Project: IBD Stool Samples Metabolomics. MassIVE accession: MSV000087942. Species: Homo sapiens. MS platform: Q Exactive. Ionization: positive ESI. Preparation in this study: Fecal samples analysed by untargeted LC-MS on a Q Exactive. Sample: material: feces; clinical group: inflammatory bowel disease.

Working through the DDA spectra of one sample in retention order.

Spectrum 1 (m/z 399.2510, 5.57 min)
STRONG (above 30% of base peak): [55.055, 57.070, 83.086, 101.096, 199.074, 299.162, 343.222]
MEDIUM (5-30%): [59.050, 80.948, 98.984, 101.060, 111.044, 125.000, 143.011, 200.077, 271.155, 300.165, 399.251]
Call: Best structure, with high confidence: Tri(butoxyethyl)phosphate, CCCCOCCOP(=O)(OCCOCCCC)OCCOCCCC (C18H39O7P, [M+H]+). (p = 0.94).
Annotated peaks: 399.251: C18H40O7P+ precursor | 299.162: C12H28O6P+ (piece *OP(=O)(OCCOCCCC)OCCOCCCC) | 199.074: C6H16O5P+ | 143.011: C2H8O5P+ | 125.000: C2H6O4P+ | 111.044: C6H7O2+ | 101.096: C6H13O+ (piece *CCOCCCC) | 101.060: C5H9O2+ | 98.984: H4O4P+ | 83.086: C6H11+ | 59.050: C3H7O+ | 57.070: C4H9+ (piece *CCCC) | 55.055: C4H7+
Chance of each structure for C18H39O7P [M+H]+: Tri(butoxyethyl)phosphate, CCCCOCCOP(=O)(OCCOCCCC)OCCOCCCC (0.94) | other (0.06)

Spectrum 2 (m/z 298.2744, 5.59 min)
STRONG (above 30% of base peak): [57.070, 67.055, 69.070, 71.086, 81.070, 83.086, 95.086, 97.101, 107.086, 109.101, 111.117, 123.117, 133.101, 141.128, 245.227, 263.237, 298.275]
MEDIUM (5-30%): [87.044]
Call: The ion is C18H36NO2+. (p = 1.00).
Annotated peaks: 298.275: C18H36NO2+ precursor | 263.237: C18H31O+ | 245.227: C18H29+ | 141.128: C9H17O+ | 133.101: C10H13+ | 123.117: C9H15+ | 111.117: C8H15+ | 109.101: C8H13+ | 107.086: C8H11+ | 97.101: C7H13+ | 95.086: C7H11+ | 87.044: C4H7O2+ | 83.086: C6H11+ | 81.070: C6H9+ | 71.086: C5H11+ | 69.070: C5H9+ | 67.055: C5H7+ | 57.070: C4H9+

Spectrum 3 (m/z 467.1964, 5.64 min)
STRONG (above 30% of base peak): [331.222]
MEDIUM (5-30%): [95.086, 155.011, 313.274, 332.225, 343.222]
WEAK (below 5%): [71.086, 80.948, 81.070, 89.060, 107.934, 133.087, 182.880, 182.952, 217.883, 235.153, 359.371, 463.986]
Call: Not annotated.

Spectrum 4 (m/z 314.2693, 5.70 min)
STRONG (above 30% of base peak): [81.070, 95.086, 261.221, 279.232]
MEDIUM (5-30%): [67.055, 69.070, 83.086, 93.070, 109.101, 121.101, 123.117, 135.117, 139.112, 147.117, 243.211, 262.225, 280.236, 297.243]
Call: The ion is C18H36NO3+. (p = 1.00).
Annotated peaks: 297.243: C18H33O3+ | 279.232: C18H31O2+ | 261.221: C18H29O+ | 243.211: C18H27+ | 147.117: C11H15+ | 139.112: C9H15O+ | 135.117: C10H15+ | 123.117: C9H15+ | 121.101: C9H13+ | 109.101: C8H13+ | 95.086: C7H11+ | 93.070: C7H9+ | 83.086: C6H11+ | 81.070: C6H9+ | 69.070: C5H9+ | 67.055: C5H7+

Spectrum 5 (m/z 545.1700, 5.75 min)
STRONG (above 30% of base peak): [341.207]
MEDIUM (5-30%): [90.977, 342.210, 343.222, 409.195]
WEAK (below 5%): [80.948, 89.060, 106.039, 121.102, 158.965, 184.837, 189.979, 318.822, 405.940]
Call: No confident match or formula.

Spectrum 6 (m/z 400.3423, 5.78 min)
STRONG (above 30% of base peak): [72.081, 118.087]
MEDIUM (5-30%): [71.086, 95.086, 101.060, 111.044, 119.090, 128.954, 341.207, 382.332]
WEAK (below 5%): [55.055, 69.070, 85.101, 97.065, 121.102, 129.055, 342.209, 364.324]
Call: The ion is C23H46NO4+. Likely class: Carboxylic acids and derivatives. (p = 1.00).
Annotated peaks: 382.332: C23H44NO3+ | 129.055: C6H9O3+ | 121.102: C9H13+ | 118.087: C5H12NO2+ | 111.044: C6H7O2+ | 101.060: C5H9O2+ | 97.065: C6H9O+ | 95.086: C7H11+ | 72.081: C4H10N+ | 71.086: C5H11+ | 69.070: C5H9+

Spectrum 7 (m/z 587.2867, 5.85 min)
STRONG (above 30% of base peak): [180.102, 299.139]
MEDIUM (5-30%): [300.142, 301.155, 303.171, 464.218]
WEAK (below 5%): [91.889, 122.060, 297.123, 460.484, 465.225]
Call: Likely formula C33H38N4O6 ([M+H]+, ion C33H39N4O6+). Likely class: Tetrapyrroles and derivatives. (p = 0.98).
Annotated peaks: 464.218: C26H30N3O5+ | 303.171: C17H23N2O3+ | 301.155: C17H21N2O3+ | 299.139: C17H19N2O3+ | 180.102: C10H14NO2+ | 122.060: C7H8NO+
Chance of each structure for C33H38N4O6 [M+H]+: C=CC1=C(C)C(=Cc2[nH]c(Cc3[nH]c(CC4NC(=O)C(C)=C4C=C)c(C)c3CCC(=O)O)c(CCC(=O)O)c2C)NC1=O (0.44) | other (0.56)

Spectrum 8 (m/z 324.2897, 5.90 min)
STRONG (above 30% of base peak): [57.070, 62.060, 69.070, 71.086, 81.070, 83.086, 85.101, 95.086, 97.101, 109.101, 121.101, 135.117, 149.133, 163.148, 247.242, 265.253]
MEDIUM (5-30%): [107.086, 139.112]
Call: [M+H]+ of NAE 18:2, C20H37NO2 (rule-based lipid annotation).
Annotated peaks: 265.253: C18H33O+ | 247.242: C18H31+ | 163.148: C12H19+ | 149.133: C11H17+ | 139.112: C9H15O+ | 135.117: C10H15+ | 121.101: C9H13+ | 109.101: C8H13+ | 107.086: C8H11+ | 97.101: C7H13+ | 95.086: C7H11+ | 85.101: C6H13+ | 83.086: C6H11+ | 81.070: C6H9+ | 71.086: C5H11+ | 69.070: C5H9+ | 62.060: C2H8NO+ | 57.070: C4H9+
